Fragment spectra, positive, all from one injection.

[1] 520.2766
S (> 33 %): 70.0651 [C4H8N+]; 279.1335 [C14H19N2O4+]
M (8–33 %): 86.0963 [C5H12N+]; 214.1547 [C10H20N3O2+]; 84.0442 [C4H6NO+]; 129.0654 [C5H9N2O2+]; 197.1285 [C10H17N2O2+]; 196.1443 [C10H18N3O+]; 72.0807 [C4H10N+]
W (≤ 8 %): 169.1332 [C9H17N2O+]; 224.1392 [C11H18N3O2+]; 101.0708 [C4H9N2O+]; 83.0602 [C4H7N2+]; 136.0752 [C8H10NO+]; 152.1068 [C9H14NO+]; 110.0715 [C5H8N3+]; 69.0697; 242.1484
ID: Ion formula C25H38N5O7+; adduct and structure open. Confidence 1.00. Elutes at 3.9 min.

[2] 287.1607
S (> 33 %): 85.0396 [C3H5N2O+]; 287.1598 [C13H23N2O5+ (precursor)]
M (8–33 %): 251.1392 [C13H19N2O3+]; 269.1495 [C13H21N2O4+]; 61.0396; 97.0285 [C5H5O2+]
W (≤ 8 %): 99.0551 [C4H7N2O+]; 209.1148; 121.1010 [C9H13+]; 93.0698 [C7H9+]; 81.0698 [C6H9+]; 79.0541 [C6H7+]; 107.0857 [C8H11+]; 69.0698 [C5H9+]; 163.1116 [C11H15O+]; 185.1172 [C10H17O3+]; 67.0542 [C5H7+]; 55.0543 [C4H7+]
ID: Ion formula probably C13H23N2O5+. Confidence 0.72. Elutes at 3.9 min.

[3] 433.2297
S (> 33 %): 86.0963 [C5H12N+]; 233.1494 [C10H21N2O4+]; 102.0548 [C4H8NO2+]; 146.1174 [C7H16NO2+]
M (8–33 %): 72.0806 [C4H10N+]; 173.1285 [C8H17N2O2+]; 71.0855 [C5H11+]; 215.1394 [C10H19N2O3+]; 173.0922 [C7H13N2O3+]; 84.0443 [C4H6NO+]; 149.0237 [C8H5O3+]; 201.0868 [C8H13N2O4+]; 57.0700 [C4H9+]; 60.0446 [C2H6NO+]; 85.1011 [C6H13+]; 70.0651 [C4H8N+]; 155.0811 [C7H11N2O2+]; 74.0599 [C3H8NO+]
ID: Ion C18H33N4O8+, likely [M+H]+ of C18H32N4O8; structure open. Confidence 0.99. Elutes at 3.9 min.

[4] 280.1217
S (> 33 %): 86.0963 [C5H12N+]; 120.0113 [C3H6NO2S+]
M (8–33 %): 87.0996; 95.0854 [C7H11+]; 74.0058 [C2H4NS+]; 244.1000 [C11H18NO3S+]; 69.0699 [C5H9+]; 262.1106 [C11H20NO4S+]; 120.0807 [C8H10N+]; 280.1234 [C11H22NO5S+ (precursor)]; 149.0236 [C8H5O3+]
W (≤ 8 %): 263.0937 [C11H19O5S+]; 216.1046 [C10H18NO2S+]; 121.0841; 220.0597; 93.0698 [C7H9+]; 127.0574 [C7H11S+]; 150.0267
ID: Ion C11H22NO5S+, likely [M+H]+ of C11H21NO5S; structure open. Confidence 0.96. Elutes at 4.0 min.
Possible structures for C11H21NO5S [M+H]+ (probability): CCCCCC(O)C(SCC(N)C(=O)O)C(=O)O (in silico) 0.12; CCCCCC(SCC(N)C(=O)O)C(O)C(=O)O (in silico) 0.03; none of these 0.85

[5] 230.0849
S (> 33 %): 230.0843 [C10H16NO3S+ (precursor)]; 133.0317 [C5H9O2S+]
M (8–33 %): 61.0108 [C2H5S+]; 136.0759 [C8H10NO+]; 87.0263 [C4H7S+]
W (≤ 8 %): 184.0788 [C9H14NOS+]; 182.0812 [C9H12NO3+]; 98.0599 [C5H8NO+]; 69.0336 [C4H5O+]; 97.0522; 128.0710 [C6H10NO2+]; 85.0285 [C4H5O2+]; 70.0651 [C4H8N+]; 154.0861 [C8H12NO2+]; 110.0601 [C6H8NO+]; 75.0265; 108.0814; 136.0670
ID: Level 4: C10H15NO3S | [M+H]+. Elutes at 4.0 min.

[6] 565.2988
S (> 33 %): 86.0963 [C5H12N+]; 221.1279 [C12H17N2O2+]; 120.0806 [C8H10N+]; 306.1447 [C15H20N3O4+]
M (8–33 %): 377.1835 [C20H27NO6+•]; 101.0708 [C4H9N2O+]; 249.1238 [C13H17N2O3+]; 74.0600 [C3H8NO+]; 490.2661 [C24H36N5O6+]; 84.0442 [C4H6NO+]; 359.1715 [C18H23N4O4+]; 176.1065 [C11H14NO+]; 189.1240 [C8H17N2O3+]; 242.1488 [C11H20N3O3+]; 177.1021 [C10H13N2O+]; 205.0968 [C11H13N2O2+]; 462.2719 [C23H36N5O5+]
W (≤ 8 %): 70.0652 [C4H8N+]
ID: Ion C26H41N6O8+, likely [M+H]+ of C26H40N6O8; structure open. Class: Polypeptides. Confidence 0.92. Elutes at 4.1 min.

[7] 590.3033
S (> 33 %): 86.0963 [C5H12N+]; 84.0443 [C4H6NO+]; 173.1283 [C8H17N2O2+]; 102.0549 [C4H8NO2+]
M (8–33 %): 60.0445 [C2H6NO+]; 441.1977 [C19H29N4O8+]; 328.1141 [C13H18N3O7+]; 201.1232 [C9H17N2O3+]; 241.0817 [C10H13N2O5+]; 413.2018; 346.1242 [C13H20N3O8+]; 395.1916; 195.0761 [C9H11N2O3+]; 259.0927 [C10H15N2O6+]; 167.0815 [C8H11N2O2+]; 223.0708 [C10H11N2O4+]; 231.0974 [C9H15N2O5+]; 155.1177 [C8H15N2O+]
ID: Ion C25H44N5O11+, likely [M+H]+ of C25H43N5O11; structure open. Class: Polypeptides. Confidence 0.99. Elutes at 4.1 min.

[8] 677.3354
S (> 33 %): 86.0963 [C5H12N+]; 217.0813 [C8H13N2O5+]; 189.0867 [C7H13N2O4+]; 102.0549 [C4H8NO2+]; 126.0549 [C6H8NO2+]; 60.0445 [C2H6NO+]; 84.0443 [C4H6NO+]; 528.2288 [C22H34N5O10+]; 171.0764 [C7H11N2O3+]; 415.1444
M (8–33 %): 154.0499 [C7H8NO3+]; 173.1284 [C8H17N2O2+]; 199.0712 [C8H11N2O4+]; 433.1555 [C16H25N4O10+]; 346.1238; 70.0650 [C4H8N+]; 87.0552 [C3H7N2O+]; 181.0607 [C8H9N2O3+]
ID: Ion C28H49N6O13+, likely [M+H]+ of C28H48N6O13; structure open. Confidence 0.98. Elutes at 4.1 min.

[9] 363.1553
S (> 33 %): 152.0705 [C8H10NO2+]; 194.0809 [C10H12NO3+]; 166.0861 [C9H12NO2+]; 70.0651 [C4H8N+]
M (8–33 %): 363.1542 [C18H23N2O6+ (precursor)]; 60.0446 [C2H6NO+]; 345.1448 [C18H21N2O5+]; 86.0962 [C5H12N+]; 134.0598 [C8H8NO+]; 124.0756 [C7H10NO+]; 120.0806 [C8H10N+]; 96.0806 [C6H10N+]; 136.0757 [C8H10NO+]; 303.1333 [C16H19N2O4+]
W (≤ 8 %): 81.0699 [C6H9+]; 263.1382 [C14H19N2O3+]; 71.0686; 99.0804 [C6H11O+]
ID: Ion C18H23N2O6+, likely [M+H]+ of C18H22N2O6; structure open. Confidence 0.79. Elutes at 4.1 min.

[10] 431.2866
S (> 33 %): 86.0963 [C5H12N+]; 72.0807 [C4H10N+]; 173.1283 [C8H17N2O2+]; 201.1231 [C9H17N2O3+]; 231.1702 [C11H23N2O3+]
M (8–33 %): 101.0709 [C4H9N2O+]; 74.0598 [C3H8NO+]; 128.1068 [C7H14NO+]; 300.1916 [C14H26N3O4+]; 70.0651 [C4H8N+]
W (≤ 8 %): 56.0497 [C3H6N+]; 84.0443 [C4H6NO+]; 132.1022 [C6H14NO2+]; 203.0811 [C11H11N2O2+]; 55.0544 [C4H7+]; 245.1849 [C12H25N2O3+]; 157.1337 [C8H17N2O+]; 300.1550 [C13H22N3O5+]
ID: Ion C20H39N4O6+, likely [M+H]+ of C20H38N4O6; structure open. Confidence 0.97. Elutes at 4.2 min.

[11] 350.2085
S (> 33 %): 120.0807 [C8H10N+]; 191.1177 [C11H15N2O+]; 86.0964 [C5H12N+]
M (8–33 %): 219.1126 [C12H15N2O2+]; 181.0858 [C10H13O3+]; 199.0966 [C10H15O4+]; 157.1335 [C8H17N2O+]
W (≤ 8 %): 153.0904 [C9H13O2+]; 93.0696 [C7H9+]; 110.0710 [C5H8N3+]; 135.0804 [C9H11O+]; 315.1435; 166.0862; 139.0753; 69.0698; 81.0698; 185.1288; 132.1015
ID: Ion C18H28N3O4+, likely [M+H]+ of C18H27N3O4; structure open. Confidence 0.96. Elutes at 4.3 min.
Possible structures for C18H27N3O4 [M+H]+ (probability): Ala-Phe-Leu, CC(C)CC(NC(=O)C(Cc1ccccc1)NC(=O)C(C)N)C(=O)O 0.08; Ala-Phe-Ile, CCC(C)C(NC(=O)C(Cc1ccccc1)NC(=O)C(C)N)C(=O)O 0.04; none of these 0.88

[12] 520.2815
S (> 33 %): 86.0963 [C5H12N+]; 173.1283 [C8H17N2O2+]
M (8–33 %): 201.1234 [C9H17N2O3+]; 320.1635 [C13H26N3O4S+]; 150.0585 [C5H12NO2S+]
W (≤ 8 %): 69.0699 [C5H9+]; 314.2072 [C15H28N3O4+]; 120.0806 [C8H10N+]; 60.0446 [C2H6NO+]; 207.0796; 128.1069 [C7H14NO+]; 87.0553 [C3H7N2O+]; 171.1124 [C8H15N2O2+]; 272.1283; 72.0807 [C4H10N+]; 70.0651 [C4H8N+]; 84.0805 [C5H10N+]; 84.0442
ID: Ion C22H42N5O7S+, likely [M+H]+ of C22H41N5O7S; structure open. Class: Polypeptides. Confidence 0.98. Elutes at 4.3 min.

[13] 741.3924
S (> 33 %): 70.0651 [C4H8N+]
M (8–33 %): 125.0709 [C6H9N2O+]; 187.1073 [C8H15N2O3+]; 557.2721; 371.1703; 159.0916 [C10H11N2+]; 256.1451 [C15H18N3O+]; 555.2917 [C28H39N6O6+]; 86.0964 [C5H12N+]; 284.1390 [C16H18N3O2+]; 130.0652 [C9H8N+]
W (≤ 8 %): 274.1398; 185.0922 [C8H13N2O3+]; 167.0811 [C8H11N2O2+]; 353.1599; 155.0813; 157.0970; 442.2088
ID: Ion C36H53N8O9+, likely [M+H]+ of C36H52N8O9; structure open. Class: Polypeptides. Confidence 0.98. Elutes at 4.5 min.

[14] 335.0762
S (> 33 %): 335.0754 [C16H15O8+ (precursor)]
M (8–33 %): 246.0518 [C13H10O5+•]; 243.0644 [C14H11O4+]; 271.0593 [C15H11O5+]; 215.0703 [C13H11O3+]; 317.0652 [C16H13O7+]; 247.0595 [C13H11O5+]; 201.0543 [C12H9O3+]; 217.0493 [C12H9O4+]
W (≤ 8 %): 107.0489 [C7H7O+]; 125.0231 [C6H5O3+]; 281.1163; 190.0623 [C11H10O3+•]; 164.0702; 229.0492 [C13H9O4+]; 289.0710 [C15H13O6+]; 145.0648 [C10H9O+]; 187.0747 [C12H11O2+]
ID: Ion C16H15O8+, likely [M+H]+ of C16H14O8; structure open. Confidence 0.82. Elutes at 4.5 min.

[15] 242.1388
S (> 33 %): 167.1065 [C10H15O2+]; 83.0490 [C5H7O+]; 139.1116 [C9H15O+]
M (8–33 %): 69.0334 [C4H5O+]
W (≤ 8 %): 168.0654 [C8H10NO3+]; 140.0704 [C7H10NO2+]; 55.0544 [C4H7+]; 112.0759; 242.1381 [C12H20NO4+ (precursor)]; 186.0762; 158.0807
ID: Ion formula C12H20NO4+; adduct and structure open. Class: Carboxylic acids and derivatives. Confidence 1.00. Elutes at 4.6 min.

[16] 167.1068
S (> 33 %): 83.0490 [C5H7O+]; 139.1117 [C9H15O+]
M (8–33 %): 69.0335 [C4H5O+]; 84.9596; 107.0856 [C8H11+]; 167.1068 [C10H15O2+ (precursor)]; 55.0544 [C4H7+]
W (≤ 8 %): 109.0647 [C7H9O+]; 121.0840; 81.0699 [C6H9+]; 121.1011 [C9H13+]; 79.0541 [C6H7+]; 107.0491; 157.9826; 87.0635; 83.0849
ID: Ion formula C10H15O2+; adduct and structure open. Confidence 1.00. Elutes at 4.6 min.

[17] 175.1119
S (> 33 %): 175.1116 [C12H15O+ (precursor)]
M (8–33 %): 157.1011 [C12H13+]; 91.0541 [C7H7+]; 105.0700 [C8H9+]; 147.1166 [C11H15+]; 129.0698 [C10H9+]; 119.0855 [C9H11+]; 67.0544 [C5H7+]
W (≤ 8 %): 131.0861 [C10H11+]; 95.1178; 79.0542 [C6H7+]; 55.0180 [C3H3O+]; 98.0156; 76.0496
ID: Ion formula C12H15O+; adduct and structure open. May be an in-source fragment. Confidence 1.00. Elutes at 4.6 min.

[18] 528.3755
S (> 33 %): 86.0963 [C5H12N+]; 227.1750 [C12H23N2O2+]; 72.0807 [C4H10N+]
M (8–33 %): 199.1799 [C11H23N2O+]; 326.2434 [C17H32N3O3+]; 171.1131 [C8H15N2O2+]; 302.2073 [C14H28N3O4+]
W (≤ 8 %): 203.1388 [C9H19N2O3+]; 132.1015 [C6H14NO2+]; 397.2807 [C20H37N4O4+]; 143.1177 [C7H15N2O+]; 70.0652 [C4H8N+]; 69.0700 [C5H9+]; 284.1975 [C14H26N3O3+]; 185.1642; 298.2150; 246.8893; 74.9442
ID: Ion C26H50N5O6+, likely [M+H]+ of C26H49N5O6; structure open. Confidence 0.99. Elutes at 4.8 min.

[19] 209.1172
S (> 33 %): 111.0439 [C6H7O2+]; 83.0491 [C5H7O+]; 55.0181 [C3H3O+]; 67.0542 [C5H7+]; 93.0696 [C7H9+]; 111.0803 [C7H11O+]; 209.1158 [C12H17O3+ (precursor)]; 163.1112 [C11H15O+]
M (8–33 %): 81.0698 [C6H9+]; 191.1057 [C12H15O2+]; 79.0542 [C6H7+]; 145.1011; 135.1167 [C10H15+]; 91.0540 [C7H7+]; 121.1010 [C9H13+]; 107.0855 [C8H11+]; 181.1223; 123.0804 [C8H11O+]
ID: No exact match. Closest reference: 5-(6-Methyl-6-hydroxyheptyl)furan-2(5H)-one, CC(C)(O)CCCCCC1C=CC(=O)O1 ([M+H-H2O]+ 195.1380), shifted by +13.9793 (+O -H2). (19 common, 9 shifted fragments) That gives C12H17O3+. The scaffold is a hypothesis. Elutes at 4.8 min.

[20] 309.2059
S (> 33 %): 291.1949 [C18H27O3+]; 123.0805 [C8H11O+]; 81.0697 [C6H9+]; 273.1837; 309.2037 [C18H29O4+ (precursor)]; 67.0543 [C5H7+]; 95.0855 [C7H11+]; 107.0852 [C8H11+]; 91.0539 [C7H7+]; 79.0541 [C6H7+]; 105.0698 [C8H9+]; 131.0856 [C10H11+]; 93.0697 [C7H9+]
M (8–33 %): 55.0544 [C4H7+]; 69.0699 [C5H9+]; 119.0854 [C9H11+]; 149.0960 [C10H13O+]; 161.0959 [C11H13O+]
ID: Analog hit: FA 18:3;O2 | [M+H-H2O]+ | delta +15.9949 | +O. 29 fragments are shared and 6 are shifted. That gives C18H29O4+. Most simply an extra oxygen (hydroxylated or oxidized form), position undetermined. Treat the relationship as a lead only. Elutes at 5.3 min.

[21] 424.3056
S (> 33 %): 371.2572 [C24H35O3+]
M (8–33 %): 353.2468 [C24H33O2+]; 389.2678 [C24H37O4+]; 107.0856 [C8H11+]; 95.0856 [C7H11+]; 145.1009 [C11H13+]; 157.1009 [C12H13+]; 93.0698 [C7H9+]; 131.0857 [C10H11+]; 105.0700 [C8H9+]; 81.0698 [C6H9+]
W (≤ 8 %): 159.1163 [C12H15+]; 121.1011 [C9H13+]; 79.0542 [C6H7+]; 101.0598 [C5H9O2+]; 133.1011 [C10H13+]; 91.0541 [C7H7+]; 55.0544 [C4H7+]
ID: Ion C24H42NO5+, likely [M+NH4]+ of C24H38O5; structure open. Class: Steroids and steroid derivatives. Confidence 0.96. Elutes at 5.4 min.
Possible structures for C24H38O5 [M+NH4]+ (probability): 3-Dehydrocholic acid, CC(CCC(=O)O)C1CCC2C3C(O)CC4CC(=O)CCC4(C)C3CC(O)C12C 0.43; CC(CCC(=O)O)C1CC(O)C2=C3CCC4CC(O)CCC4(C)C3CC(O)C21C 0.05; none of these 0.52

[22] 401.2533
S (> 33 %): 81.0698 [C6H9+]; 195.1379 [C12H19O2+]; 93.0697 [C7H9+]; 213.1481 [C12H21O3+]; 95.0856 [C7H11+]; 67.0543 [C5H7+]; 383.2441 [C21H35O6+]; 97.0647 [C6H9O+]; 55.0545 [C4H7+]; 107.0854 [C8H11+]; 97.1012 [C7H13+]; 83.0491 [C5H7O+]; 83.0854 [C6H11+]; 79.0541 [C6H7+]; 71.0490 [C4H7O+]
M (8–33 %): 135.1168 [C10H15+]; 125.0960 [C8H13O+]; 189.1116 [C9H17O4+]
ID: Ion formula C21H37O7+; adduct and structure open. Confidence 0.99. Elutes at 5.4 min.

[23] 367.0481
S (> 33 %): 167.0338 [C8H7O4+]; 287.0909 [C16H15O5+]; 147.0439 [C9H7O2+]; 367.0473 [C16H15O8S+ (precursor)]
M (8–33 %): 119.0490 [C8H7O+]; 91.0541 [C7H7+]
W (≤ 8 %): 81.0697 [C6H9+]; 67.0179 [C4H3O+]; 107.0489 [C7H7O+]; 95.0490 [C6H7O+]; 95.0855; 67.0542 [C5H7+]; 119.0853; 111.0438; 107.0857; 275.1996; 79.0541; 123.0439
ID: Ion C16H15O8S+, likely [M+H]+ of C16H14O8S; structure open. Confidence 0.95. Elutes at 5.5 min.

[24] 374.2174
S (> 33 %): 99.0803 [C6H11O+]; 125.0233 [C6H5O3+]; 81.0699 [C6H9+]
M (8–33 %): 71.0854 [C5H11+]; 67.0543 [C5H7+]; 55.0544 [C4H7+]; 109.1012 [C8H13+]; 107.0855 [C8H11+]; 189.1114 [C9H17O4+]; 356.2656; 125.0960 [C8H13O+]; 55.0180 [C3H3O+]; 293.2103; 91.0544 [C7H7+]; 95.0854 [C7H11+]; 93.0698 [C7H9+]; 97.1010 [C7H13+]; 275.1996
ID: Ion C18H32NO7+, likely [M+NH4]+ of C18H28O7; structure open. Confidence 0.90. Elutes at 6.0 min.
Possible structures for C18H28O7 [M+NH4]+ (probability): OC1(O)C(C2COC3(CCCCC3)O2)OC2OC3(CCCCC3)OC21 0.23; OC1(O)OC(C2COC3(CCCCC3)O2)C2OC3(CCCCC3)OC21 0.23; none of these 0.54

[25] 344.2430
S (> 33 %): 291.1955 [C18H27O3+]; 95.0856 [C7H11+]; 309.2050 [C18H29O4+]; 273.1848 [C18H25O2+]; 93.0700 [C7H9+]; 67.0542 [C5H7+]; 81.0698 [C6H9+]; 121.1012 [C9H13+]; 107.0854 [C8H11+]; 79.0542 [C6H7+]
M (8–33 %): 123.0802 [C8H11O+]; 55.0545 [C4H7+]; 83.0855 [C6H11+]; 109.1013 [C8H13+]; 91.0542 [C7H7+]; 83.0490 [C5H7O+]; 97.1011 [C7H13+]; 133.1012 [C10H13+]
ID: Ion C18H34NO5+, likely [M+NH4]+ of C18H30O5; structure open. Confidence 0.93. Elutes at 6.2 min.

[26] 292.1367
S (> 33 %): 292.1361 [C16H22NO2S+ (precursor)]; 274.1256 [C16H20NOS+]
M (8–33 %): 106.0651 [C7H8N+]
W (≤ 8 %): 130.0649 [C9H8N+]; 176.0528 [C10H10NS+]; 163.0446 [C9H9NS+•]; 55.0545 [C4H7+]; 162.0371 [C9H8NS+]; 246.1304 [C15H20NS+]; 240.1372 [C16H18NO+]; 164.0529 [C9H10NS+]; 144.0804 [C10H10N+]; 67.0542 [C5H7+]; 118.0650 [C8H8N+]; 79.0540 [C6H7+]; 93.0697 [C7H9+]; 123.0260; 166.0859
ID: Ion C16H22NO2S+, likely [M+H]+ of C16H21NO2S; structure open. Confidence 0.81. Elutes at 6.2 min.

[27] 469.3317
S (> 33 %): 469.3302 [C30H45O4+ (precursor)]
M (8–33 %): 81.0697 [C6H9+]; 95.0854 [C7H11+]; 105.0698 [C8H9+]; 451.3187 [C30H43O3+]; 55.0544 [C4H7+]; 69.0700 [C5H9+]; 107.0855 [C8H11+]; 433.3050; 119.0856 [C9H11+]; 145.1015 [C11H13+]; 109.1008 [C8H13+]; 67.0544 [C5H7+]; 133.1010 [C10H13+]; 93.0699 [C7H9+]; 79.0541 [C6H7+]; 131.0857 [C10H11+]; 157.1013 [C12H13+]
ID: Ion formula C30H45O4+; adduct and structure open. Confidence 0.99. Elutes at 6.6 min.

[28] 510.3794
S (> 33 %): 107.0855 [C8H11+]; 205.1224 [C13H17O2+]; 145.1011 [C11H13+]; 457.3311 [C29H45O4+]; 163.1115 [C11H15O+]; 223.1319 [C13H19O3+]; 93.0700 [C7H9+]; 439.3197 [C29H43O3+]; 119.0854 [C9H11+]; 81.0697 [C6H9+]; 105.0696 [C8H9+]; 159.1167 [C12H15+]; 121.1010 [C9H13+]
M (8–33 %): 123.1168 [C9H15+]; 135.1166 [C10H15+]; 475.3402 [C29H47O5+]; 95.0854 [C7H11+]; 97.0649 [C6H9O+]
ID: Ion formula C29H52NO6+; adduct and structure open. Confidence 0.96. Elutes at 6.6 min.

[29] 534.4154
S (> 33 %): 453.3358 [C30H45O3+]; 137.1324 [C10H17+]; 95.0854 [C7H11+]
M (8–33 %): 81.0698 [C6H9+]; 107.0856 [C8H11+]; 471.3463 [C30H47O4+]; 435.3254 [C30H43O2+]; 93.0699 [C7H9+]; 119.0854 [C9H11+]; 109.1011 [C8H13+]; 69.0698 [C5H9+]; 105.0697 [C8H9+]; 67.0543 [C5H7+]; 145.1010 [C11H13+]; 121.1011 [C9H13+]; 55.0544 [C4H7+]; 131.0855 [C10H11+]; 147.1168 [C11H15+]
ID: Ion formula probably C32H56NO5+. Confidence 0.65. Elutes at 7.2 min.

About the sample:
Organism: Mus musculus
Acquired on: Q Exactive
Study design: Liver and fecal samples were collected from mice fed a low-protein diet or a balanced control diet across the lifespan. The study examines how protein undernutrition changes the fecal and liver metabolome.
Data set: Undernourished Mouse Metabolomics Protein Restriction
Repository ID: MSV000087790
